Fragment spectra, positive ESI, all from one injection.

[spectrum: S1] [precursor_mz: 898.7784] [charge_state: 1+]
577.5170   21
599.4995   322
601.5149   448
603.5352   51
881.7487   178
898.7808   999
Ion formula C57H104NO6+; adduct and structure open. RT = 11.2 min.
Annotated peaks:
- 577.5170: C37H69O4+
- 599.4995: C39H67O4+
- 601.5149: C39H69O4+
- 603.5352: C39H71O4+
- 898.7808: precursor

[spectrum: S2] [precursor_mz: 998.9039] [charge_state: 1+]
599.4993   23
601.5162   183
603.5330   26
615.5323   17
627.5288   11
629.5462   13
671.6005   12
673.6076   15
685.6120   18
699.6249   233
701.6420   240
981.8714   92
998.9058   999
Ion formula C64H120NO6+; adduct and structure open. RT = 11.1 min.
Annotated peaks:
- 599.4993: C39H67O4+
- 601.5162: C39H69O4+
- 603.5330: C39H71O4+
- 615.5323: C40H71O4+
- 629.5462: C41H73O4+
- 671.6005: C44H79O4+
- 673.6076: C44H81O4+
- 685.6120: C45H81O4+
- 699.6249: C46H83O4+
- 701.6420: C46H85O4+
- 998.9058: precursor

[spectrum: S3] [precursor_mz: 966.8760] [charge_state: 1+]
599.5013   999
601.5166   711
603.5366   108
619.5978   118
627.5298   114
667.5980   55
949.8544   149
Likely formula C63H112O5 ([M+NH4]+, ion C63H116NO5+). RT = 11.1 min.
Annotated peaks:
- 599.5013: C39H67O4+
- 601.5166: C39H69O4+
- 603.5366: C39H71O4+
- 619.5978: C41H79O3+
- 627.5298: C41H71O4+
- 667.5980: C45H79O3+
- 949.8544: C63H113O5+ (NH3 lost)

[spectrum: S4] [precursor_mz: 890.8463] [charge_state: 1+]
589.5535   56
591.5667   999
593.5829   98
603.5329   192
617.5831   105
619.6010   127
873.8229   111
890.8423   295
Best ion formula, uncertain: C57H112NO5+. RT = 11.1 min.
Annotated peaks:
- 589.5535: C39H73O3+
- 591.5667: C39H75O3+
- 593.5829: C39H77O3+
- 617.5831: C41H77O3+
- 619.6010: C41H79O3+
- 873.8229: C57H109O5+ (NH3 lost)

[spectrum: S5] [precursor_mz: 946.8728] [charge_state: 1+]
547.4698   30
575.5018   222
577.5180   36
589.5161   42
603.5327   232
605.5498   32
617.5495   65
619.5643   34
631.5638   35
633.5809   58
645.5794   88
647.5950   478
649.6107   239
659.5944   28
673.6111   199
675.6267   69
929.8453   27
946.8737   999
triacylglycerol; TG 57:2; C60H112O6; [M+NH4]+. RT = 11.1 min.
Annotated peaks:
- 547.4698: C35H63O4+
- 575.5018: C37H67O4+
- 577.5180: C37H69O4+
- 589.5161: C38H69O4+
- 603.5327: C39H71O4+
- 605.5498: C39H73O4+
- 617.5495: C40H73O4+
- 619.5643: C40H75O4+
- 631.5638: C41H75O4+
- 633.5809: C41H77O4+
- 645.5794: C42H77O4+
- 647.5950: C42H79O4+
- 649.6107: C42H81O4+
- 659.5944: C43H79O4+
- 673.6111: C44H81O4+
- 675.6267: C44H83O4+
- 929.8453: C60H113O6+ (NH3 lost)
- 946.8737: precursor

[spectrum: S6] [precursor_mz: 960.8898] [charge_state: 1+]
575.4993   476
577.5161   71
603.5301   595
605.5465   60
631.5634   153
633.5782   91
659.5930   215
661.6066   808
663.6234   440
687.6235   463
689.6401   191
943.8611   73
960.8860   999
Lipid: TG 58:2 (C61H114O6, [M+NH4]+). RT = 11.2 min.
Annotated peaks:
- 575.4993: C37H67O4+
- 577.5161: C37H69O4+
- 603.5301: C39H71O4+
- 605.5465: C39H73O4+
- 631.5634: C41H75O4+
- 633.5782: C41H77O4+
- 659.5930: C43H79O4+
- 663.6234: C43H83O4+
- 687.6235: C45H83O4+
- 689.6401: C45H85O4+
- 943.8611: C61H115O6+ (NH3 lost)
- 960.8860: precursor

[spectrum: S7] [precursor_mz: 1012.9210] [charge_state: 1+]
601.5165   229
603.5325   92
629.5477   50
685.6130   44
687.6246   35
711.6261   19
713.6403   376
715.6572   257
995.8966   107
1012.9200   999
Level 3: TG 62:4 | C65H118O6 | [M+NH4]+. Only the total of carbons and double bonds is known. RT = 11.2 min.
Annotated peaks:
- 601.5165: C39H69O4+
- 603.5325: C39H71O4+
- 629.5477: C41H73O4+
- 685.6130: C45H81O4+
- 687.6246: C45H83O4+
- 711.6261: C47H83O4+
- 713.6403: C47H85O4+
- 715.6572: C47H87O4+
- 995.8966: C65H119O6+ (NH3 lost)
- 1012.9200: precursor

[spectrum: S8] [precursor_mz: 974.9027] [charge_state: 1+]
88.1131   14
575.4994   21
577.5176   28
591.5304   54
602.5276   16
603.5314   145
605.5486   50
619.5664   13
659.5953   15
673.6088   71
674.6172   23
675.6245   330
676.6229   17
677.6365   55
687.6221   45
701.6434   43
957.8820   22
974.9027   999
Lipid: TG 59:2 (C62H116O6, [M+NH4]+). RT = 11.2 min.
Annotated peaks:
- 88.1131: C5H14N+
- 575.4994: C37H67O4+
- 577.5176: C37H69O4+
- 591.5304: C38H71O4+
- 603.5314: C39H71O4+
- 605.5486: C39H73O4+
- 619.5664: C40H75O4+
- 659.5953: C43H79O4+
- 673.6088: C44H81O4+
- 675.6245: C44H83O4+
- 676.6229: C43H82NO4+
- 701.6434: C46H85O4+
- 957.8820: C62H117O6+ (NH3 lost)
- 974.9027: precursor

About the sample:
Source: Homo sapiens
Time: 7 days
Material: white adipose tissue
Dose: 1 uM
Method: positive ion mode
Dataset: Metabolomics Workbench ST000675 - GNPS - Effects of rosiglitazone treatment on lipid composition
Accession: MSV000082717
